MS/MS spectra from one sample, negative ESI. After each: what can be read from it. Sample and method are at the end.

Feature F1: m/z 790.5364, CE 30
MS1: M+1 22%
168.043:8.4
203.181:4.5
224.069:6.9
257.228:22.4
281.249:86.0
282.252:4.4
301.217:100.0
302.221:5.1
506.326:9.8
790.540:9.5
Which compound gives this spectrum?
Composition C45H77NO8P-; not identified further. (p = 1.00). RT 9.5 min.

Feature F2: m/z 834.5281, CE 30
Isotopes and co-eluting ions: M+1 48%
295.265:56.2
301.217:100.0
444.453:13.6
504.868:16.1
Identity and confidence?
Composition C46H77NO10P-; not identified further. (p = 0.90). RT 9.5 min.

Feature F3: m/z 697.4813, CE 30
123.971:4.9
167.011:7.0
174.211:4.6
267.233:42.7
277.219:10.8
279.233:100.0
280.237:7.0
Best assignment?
Ion C39H70O8P-, likely [M-H]- of C39H71O8P; structure open. (p = 0.99). RT 9.5 min.
Possible structures for C39H71O8P [M-H]- (probability): CCCCCC=CCC=CCCCCCCCC(=O)OC(COC(=O)CCCCCCCC=CCCCCCCC)COP(=O)(O)OC, p=44%; CCC=CCC=CCC=CCCCCCCCCCC(=O)OC(COC(=O)CCCCCCCCCCCCCC)COP(=O)(O)OC, p=7%; CCCCC=CCC=CCCCCCCCC(=O)OC(COC(=O)CCCCCCCC=CCCCCCCCC)COP(=O)(O)OC, p=4%; not listed, p=45%

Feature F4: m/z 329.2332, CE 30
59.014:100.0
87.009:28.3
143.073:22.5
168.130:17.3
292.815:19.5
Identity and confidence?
Composition C18H33O5-; not identified further. (p = 0.93). RT 9.5 min.

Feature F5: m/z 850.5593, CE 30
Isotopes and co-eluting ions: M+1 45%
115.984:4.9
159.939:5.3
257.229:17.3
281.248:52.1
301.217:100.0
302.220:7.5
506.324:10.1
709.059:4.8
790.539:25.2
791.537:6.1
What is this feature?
Fragment formulas: 301.217 C20H29O2-, 281.248 C18H33O2-. phosphatidylcholine; PC 18:1_20:5; C46H80NO8P; [M+HCOO]-. RT 9.5 min.

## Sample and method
Instrument: Thermo Orbitrap ID-X Tribrid
Run type: pooled QC
Method: negative mode lipidomics, C18
Sample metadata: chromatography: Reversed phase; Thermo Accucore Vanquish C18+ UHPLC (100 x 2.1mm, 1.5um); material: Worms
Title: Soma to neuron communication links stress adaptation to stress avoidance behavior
